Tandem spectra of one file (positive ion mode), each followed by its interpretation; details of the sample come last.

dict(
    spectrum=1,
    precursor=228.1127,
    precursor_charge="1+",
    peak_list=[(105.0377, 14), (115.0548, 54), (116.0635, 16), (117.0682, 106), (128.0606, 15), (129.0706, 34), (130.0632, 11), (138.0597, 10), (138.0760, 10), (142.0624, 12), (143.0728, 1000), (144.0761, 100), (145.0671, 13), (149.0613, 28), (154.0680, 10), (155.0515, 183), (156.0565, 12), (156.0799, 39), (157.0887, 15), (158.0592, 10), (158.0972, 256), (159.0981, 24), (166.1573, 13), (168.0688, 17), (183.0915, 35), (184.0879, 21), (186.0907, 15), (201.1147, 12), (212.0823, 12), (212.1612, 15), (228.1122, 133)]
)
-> Ion C13H14N3O+, likely [M+H]+ of C13H13N3O; structure open. Likely class: Carboxylic acids and derivatives. It comes off at 4.2 min.
Peak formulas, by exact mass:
m/z 228.1122 C13H14N3O+ (precursor)
m/z 158.0972 C11H12N+ (C2H2N2O lost)
m/z 143.0728 C10H9N+•
m/z 115.0548 C9H7+ (C4H7N3O lost)
Ranked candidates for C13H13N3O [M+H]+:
CN1C(=CC=Cc2ccccc2)C(=O)N=C1N (in silico): 0.11
something else: 0.89

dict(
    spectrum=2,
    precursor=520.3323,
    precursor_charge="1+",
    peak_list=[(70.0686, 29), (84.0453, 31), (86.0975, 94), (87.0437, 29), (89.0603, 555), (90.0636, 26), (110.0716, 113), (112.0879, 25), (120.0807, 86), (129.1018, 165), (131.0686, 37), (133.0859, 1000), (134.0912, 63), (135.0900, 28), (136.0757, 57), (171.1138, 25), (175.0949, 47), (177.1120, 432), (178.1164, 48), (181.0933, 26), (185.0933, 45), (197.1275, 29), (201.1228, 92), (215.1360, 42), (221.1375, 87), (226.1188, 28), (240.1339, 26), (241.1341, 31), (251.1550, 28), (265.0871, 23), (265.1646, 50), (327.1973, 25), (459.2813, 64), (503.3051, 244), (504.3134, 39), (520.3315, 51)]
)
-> The ion is C22H50NO12+. Likely class: Organooxygen compounds. It comes off at 3.7 min.
Peak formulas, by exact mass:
m/z 520.3315 C22H50NO12+ (precursor)
m/z 503.3051 C22H47O12+ (NH3 lost)
m/z 459.2813 C20H43O11+ (C2H7NO lost)
m/z 265.1646 C12H25O6+
m/z 221.1375 C10H21O5+
m/z 177.1120 C8H17O4+
m/z 133.0859 C6H13O3+
m/z 89.0603 C4H9O2+

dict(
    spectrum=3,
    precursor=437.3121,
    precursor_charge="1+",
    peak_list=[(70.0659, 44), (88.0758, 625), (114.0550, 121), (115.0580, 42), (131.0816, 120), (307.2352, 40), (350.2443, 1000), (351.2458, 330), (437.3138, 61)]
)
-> Ion C23H41N4O4+, likely [M+H]+ of C23H40N4O4; structure open. Likely class: Oxazinanes. It comes off at 5.0 min.
Peak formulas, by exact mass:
m/z 437.3138 C23H41N4O4+ (precursor)
m/z 350.2443 C19H32N3O3+ (C4H9NO lost)
m/z 131.0816 C5H11N2O2+
m/z 114.0550 C5H8NO2+
m/z 88.0758 C4H10NO+
m/z 70.0659 C4H8N+
Ranked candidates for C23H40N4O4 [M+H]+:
O=C(NC1CCC(CC2CCC(NC(=O)N3CCOCC3)CC2)CC1)N1CCOCC1 (in silico): 0.22
something else: 0.78

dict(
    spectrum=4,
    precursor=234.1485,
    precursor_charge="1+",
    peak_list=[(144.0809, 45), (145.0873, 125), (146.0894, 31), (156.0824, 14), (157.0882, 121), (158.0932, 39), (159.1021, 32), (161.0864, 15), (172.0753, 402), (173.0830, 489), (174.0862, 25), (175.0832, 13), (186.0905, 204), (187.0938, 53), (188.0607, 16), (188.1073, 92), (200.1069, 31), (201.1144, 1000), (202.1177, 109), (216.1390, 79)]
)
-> The ion is C14H20NO2+. Likely class: Indoles and derivatives. It comes off at 4.0 min.
Peak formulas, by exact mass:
m/z 216.1390 C14H18NO+ (H2O lost)
m/z 201.1144 C13H15NO+•
m/z 188.1073 C12H14NO+ (C2H6O lost)
m/z 186.0905 C12H12NO+ (C2H8O lost)
m/z 173.0830 C11H11NO+•
m/z 172.0753 C11H10NO+ (C3H10O lost)
m/z 157.0882 C11H11N+•
m/z 144.0809 C10H10N+ (C4H10O2 lost)

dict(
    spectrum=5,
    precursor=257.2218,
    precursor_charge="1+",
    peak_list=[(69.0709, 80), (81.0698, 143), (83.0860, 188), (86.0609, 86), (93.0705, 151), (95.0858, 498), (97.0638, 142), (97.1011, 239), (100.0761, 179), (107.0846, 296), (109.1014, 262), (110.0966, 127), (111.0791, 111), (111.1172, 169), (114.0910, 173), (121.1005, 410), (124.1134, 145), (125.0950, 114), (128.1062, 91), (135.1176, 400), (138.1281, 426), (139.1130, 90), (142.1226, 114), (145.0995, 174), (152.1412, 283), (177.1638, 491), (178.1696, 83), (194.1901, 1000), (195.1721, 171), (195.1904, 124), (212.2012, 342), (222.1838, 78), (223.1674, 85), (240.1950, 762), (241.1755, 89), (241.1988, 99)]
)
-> Ion C14H29N2O2+, likely [M+H]+ of C14H28N2O2; structure open. Likely class: Fatty Acyls. It comes off at 4.9 min.
Peak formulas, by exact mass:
m/z 240.1950 C14H26NO2+ (NH3 lost)
m/z 212.2012 C13H26NO+ (CH3NO lost)
m/z 194.1901 C13H24N+ (CH5NO2 lost)
m/z 177.1638 C13H21+ (CH8N2O2 lost)
m/z 142.1226 C8H16NO+ (C6H13NO lost)
m/z 138.1281 C9H16N+ (C5H13NO2 lost)
m/z 135.1176 C10H15+ (C4H14N2O2 lost)
m/z 128.1062 C7H14NO+ (C7H15NO lost)
m/z 121.1005 C9H13+ (C5H16N2O2 lost)
m/z 114.0910 C6H12NO+ (C8H17NO lost)
m/z 111.1172 C8H15+ (C6H14N2O2 lost)
m/z 110.0966 C7H12N+ (C7H17NO2 lost)
m/z 109.1014 C8H13+ (C6H16N2O2 lost)
m/z 107.0846 C8H11+ (C6H18N2O2 lost)
m/z 100.0761 C5H10NO+ (C9H19NO lost)
m/z 97.1011 C7H13+ (C7H16N2O2 lost)
m/z 97.0638 C6H9O+ (C8H20N2O lost)
m/z 95.0858 C7H11+ (C7H18N2O2 lost)
m/z 93.0705 C7H9+ (C7H20N2O2 lost)
m/z 86.0609 C4H8NO+ (C10H21NO lost)
m/z 83.0860 C6H11+ (C8H18N2O2 lost)
m/z 81.0698 C6H9+ (C8H20N2O2 lost)
Ranked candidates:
tetradecanediamide, NC(=O)CCCCCCCCCCCCC(N)=O as [M+H]+: 0.44
13-cyanotridecanoic acid, N#CCCCCCCCCCCCCC(=O)O as [M+NH4]+: 0.07
something else: 0.49

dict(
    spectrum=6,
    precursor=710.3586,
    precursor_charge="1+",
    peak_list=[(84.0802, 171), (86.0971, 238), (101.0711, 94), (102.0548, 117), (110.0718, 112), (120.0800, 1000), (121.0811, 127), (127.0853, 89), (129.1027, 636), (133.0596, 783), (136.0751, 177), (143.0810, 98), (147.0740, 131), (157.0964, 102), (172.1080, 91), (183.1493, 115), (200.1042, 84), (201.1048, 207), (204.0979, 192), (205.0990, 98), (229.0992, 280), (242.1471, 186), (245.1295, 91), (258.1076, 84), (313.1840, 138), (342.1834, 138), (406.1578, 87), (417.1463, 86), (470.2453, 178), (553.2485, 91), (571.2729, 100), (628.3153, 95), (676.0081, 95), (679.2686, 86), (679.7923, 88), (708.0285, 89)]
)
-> Level 4: C38H44FN9O4 | [M+H]+. It comes off at 4.7 min.
Peak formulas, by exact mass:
m/z 229.0992 C10H14FN2O3+
m/z 205.0990 C8H14FN2O3+
m/z 204.0979 C7H14N3O4+
m/z 200.1042 C5H15FN3O4+
m/z 183.1493 C10H19N2O+
m/z 172.1080 C7H14N3O2+
m/z 157.0964 C7H13N2O2+
m/z 143.0810 C6H11N2O2+
m/z 129.1027 C6H13N2O+
m/z 120.0800 C8H10N+
m/z 102.0548 C4H8NO2+
m/z 101.0711 C4H9N2O+
m/z 86.0971 C5H12N+
m/z 84.0802 C5H10N+

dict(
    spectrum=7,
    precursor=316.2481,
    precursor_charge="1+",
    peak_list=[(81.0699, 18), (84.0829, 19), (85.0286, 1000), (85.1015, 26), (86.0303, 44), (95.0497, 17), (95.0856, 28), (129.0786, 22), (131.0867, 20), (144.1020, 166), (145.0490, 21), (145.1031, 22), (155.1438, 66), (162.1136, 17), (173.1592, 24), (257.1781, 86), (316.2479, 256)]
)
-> CAR 10:0, C17H33NO4, [M+H]+ (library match). Class: acylcarnitine. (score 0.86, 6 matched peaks). It comes off at 5.4 min.
Peak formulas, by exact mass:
m/z 316.2479 C17H34NO4+ (precursor)
m/z 155.1438 C10H19O+ (C7H15NO3 lost)
m/z 144.1020 C7H14NO2+ (C10H20O2 lost)
m/z 95.0856 C7H11+
m/z 85.1015 C6H13+
m/z 85.0286 C4H5O2+
m/z 81.0699 C6H9+

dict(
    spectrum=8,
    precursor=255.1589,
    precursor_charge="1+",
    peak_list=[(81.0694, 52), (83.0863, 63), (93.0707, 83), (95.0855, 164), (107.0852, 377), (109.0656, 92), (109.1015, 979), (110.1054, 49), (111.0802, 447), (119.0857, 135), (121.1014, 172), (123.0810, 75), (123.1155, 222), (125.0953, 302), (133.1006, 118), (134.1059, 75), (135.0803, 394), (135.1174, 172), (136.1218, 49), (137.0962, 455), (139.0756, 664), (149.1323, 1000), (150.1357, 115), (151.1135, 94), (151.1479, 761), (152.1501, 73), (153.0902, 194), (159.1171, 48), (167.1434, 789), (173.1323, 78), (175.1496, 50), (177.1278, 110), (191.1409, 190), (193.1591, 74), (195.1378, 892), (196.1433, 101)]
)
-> The ion is C14H23O4+. It comes off at 5.5 min.
Peak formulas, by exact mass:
m/z 195.1378 C12H19O2+ (C2H4O2 lost)
m/z 193.1591 C13H21O+ (CH2O3 lost)
m/z 177.1278 C12H17O+ (C2H6O3 lost)
m/z 173.1323 C13H17+ (CH6O4 lost)
m/z 167.1434 C11H19O+ (C3H4O3 lost)
m/z 159.1171 C12H15+ (C2H8O4 lost)
m/z 153.0902 C9H13O2+ (C5H10O2 lost)
m/z 151.1479 C11H19+ (C3H4O4 lost)
m/z 149.1323 C11H17+ (C3H6O4 lost)
m/z 139.0756 C8H11O2+ (C6H12O2 lost)
m/z 137.0962 C9H13O+ (C5H10O3 lost)
m/z 135.1174 C10H15+ (C4H8O4 lost)
m/z 135.0803 C9H11O+ (C5H12O3 lost)
m/z 133.1006 C10H13+ (C4H10O4 lost)
m/z 125.0953 C8H13O+ (C6H10O3 lost)
m/z 123.0810 C8H11O+ (C6H12O3 lost)
m/z 121.1014 C9H13+ (C5H10O4 lost)
m/z 119.0857 C9H11+ (C5H12O4 lost)
m/z 111.0802 C7H11O+ (C7H12O3 lost)
m/z 109.1015 C8H13+ (C6H10O4 lost)
m/z 109.0656 C7H9O+ (C7H14O3 lost)
m/z 107.0852 C8H11+ (C6H12O4 lost)
m/z 95.0855 C7H11+ (C7H12O4 lost)
m/z 93.0707 C7H9+ (C7H14O4 lost)
m/z 83.0863 C6H11+ (C8H12O4 lost)
m/z 81.0694 C6H9+ (C8H14O4 lost)

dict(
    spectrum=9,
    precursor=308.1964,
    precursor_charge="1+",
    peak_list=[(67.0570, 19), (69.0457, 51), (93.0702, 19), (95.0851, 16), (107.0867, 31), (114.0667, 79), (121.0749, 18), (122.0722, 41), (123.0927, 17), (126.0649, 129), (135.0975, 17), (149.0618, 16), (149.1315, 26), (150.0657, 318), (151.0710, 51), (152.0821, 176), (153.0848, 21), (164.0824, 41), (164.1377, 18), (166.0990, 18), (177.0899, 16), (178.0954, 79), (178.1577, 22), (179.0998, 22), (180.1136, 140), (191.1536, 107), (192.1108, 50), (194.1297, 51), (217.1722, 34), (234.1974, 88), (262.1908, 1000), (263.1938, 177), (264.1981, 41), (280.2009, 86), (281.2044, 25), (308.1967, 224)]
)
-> Ion C16H26N3O3+, likely [M+H]+ of C16H25N3O3; structure open. It comes off at 5.1 min.
Peak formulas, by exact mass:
m/z 308.1967 C16H26N3O3+ (precursor)
m/z 280.2009 C15H26N3O2+ (CO lost)
m/z 262.1908 C15H24N3O+ (CH2O2 lost)
m/z 234.1974 C14H24N3+ (C2H2O3 lost)
m/z 194.1297 C10H16N3O+ (C6H10O2 lost)
m/z 191.1536 C12H19N2+ (C4H7NO3 lost)
m/z 180.1136 C9H14N3O+ (C7H12O2 lost)
m/z 164.0824 C8H10N3O+ (C8H16O2 lost)
m/z 152.0821 C7H10N3O+ (C9H16O2 lost)
m/z 150.0657 C7H8N3O+ (C9H18O2 lost)
m/z 122.0722 C6H8N3+ (C10H18O3 lost)
m/z 114.0667 C4H8N3O+ (C12H18O2 lost)
m/z 69.0457 C3H5N2+

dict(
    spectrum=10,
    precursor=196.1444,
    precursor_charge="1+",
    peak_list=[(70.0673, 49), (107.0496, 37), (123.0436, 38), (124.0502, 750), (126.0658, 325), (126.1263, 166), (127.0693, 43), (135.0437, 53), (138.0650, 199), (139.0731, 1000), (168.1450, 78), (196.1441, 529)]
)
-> Ion C10H18N3O+, likely [M+H]+ of C10H17N3O; structure open. It comes off at 4.1 min.
Peak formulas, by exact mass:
m/z 196.1441 C10H18N3O+ (precursor)
m/z 139.0731 C6H9N3O+•
m/z 126.0658 C5H8N3O+ (C5H10 lost)
m/z 124.0502 C5H6N3O+ (C5H12 lost)
Ranked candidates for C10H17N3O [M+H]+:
CCCCCC=C1C(=O)NC(=N)N1C (in silico): 0.15
4-[[methyl(pentyl)amino]methylidene]-1H-imidazol-5-one, CCCCCN(C)C=C1N=CNC1=O: 0.06
2-amino-4-methyl-5-(3-methylbutyl)-1H-pyrimidin-6-one, Cc1nc(N)[nH]c(=O)c1CCC(C)C: 0.04
something else: 0.75

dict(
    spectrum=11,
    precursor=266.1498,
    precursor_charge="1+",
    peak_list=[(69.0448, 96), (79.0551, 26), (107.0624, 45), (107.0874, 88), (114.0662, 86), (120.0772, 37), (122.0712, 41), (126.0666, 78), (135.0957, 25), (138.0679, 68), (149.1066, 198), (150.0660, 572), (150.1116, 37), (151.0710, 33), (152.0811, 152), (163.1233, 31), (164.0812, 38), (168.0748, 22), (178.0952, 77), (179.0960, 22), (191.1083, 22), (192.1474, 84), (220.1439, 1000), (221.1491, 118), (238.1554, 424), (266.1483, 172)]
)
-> The ion is C13H20N3O3+. It comes off at 3.7 min.
Peak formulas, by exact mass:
m/z 266.1483 C13H20N3O3+ (precursor)
m/z 238.1554 C12H20N3O2+ (CO lost)
m/z 220.1439 C12H18N3O+ (CH2O2 lost)
m/z 152.0811 C7H10N3O+ (C6H10O2 lost)
m/z 150.0660 C7H8N3O+ (C6H12O2 lost)
m/z 149.1066 C9H13N2+ (C4H7NO3 lost)
m/z 126.0666 C5H8N3O+ (C8H12O2 lost)
m/z 122.0712 C6H8N3+ (C7H12O3 lost)
m/z 114.0662 C4H8N3O+ (C9H12O2 lost)
m/z 69.0448 C3H5N2+ (C10H15NO3 lost)

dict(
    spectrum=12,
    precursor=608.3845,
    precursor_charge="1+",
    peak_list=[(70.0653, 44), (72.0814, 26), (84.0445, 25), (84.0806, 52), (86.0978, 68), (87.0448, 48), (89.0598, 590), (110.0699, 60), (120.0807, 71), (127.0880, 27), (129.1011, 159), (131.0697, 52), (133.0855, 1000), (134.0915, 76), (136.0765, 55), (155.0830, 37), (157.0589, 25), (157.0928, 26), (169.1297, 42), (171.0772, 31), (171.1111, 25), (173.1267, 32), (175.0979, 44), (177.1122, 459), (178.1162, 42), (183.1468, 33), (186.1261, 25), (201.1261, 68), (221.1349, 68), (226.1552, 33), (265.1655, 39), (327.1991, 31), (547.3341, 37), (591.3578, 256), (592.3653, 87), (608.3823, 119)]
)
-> The ion is C26H58NO14+. Likely class: Organooxygen compounds. It comes off at 3.9 min.
Peak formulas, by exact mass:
m/z 608.3823 C26H58NO14+ (precursor)
m/z 591.3578 C26H55O14+ (NH3 lost)
m/z 177.1122 C8H17O4+
m/z 133.0855 C6H13O3+
m/z 131.0697 C6H11O3+
m/z 89.0598 C4H9O2+
m/z 87.0448 C4H7O2+

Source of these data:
Source given for the study: food metagenome
Mass spectrometer: maXis
Preparation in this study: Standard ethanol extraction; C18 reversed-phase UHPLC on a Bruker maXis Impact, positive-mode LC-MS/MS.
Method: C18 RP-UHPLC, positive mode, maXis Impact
Extract: ethanol
Study: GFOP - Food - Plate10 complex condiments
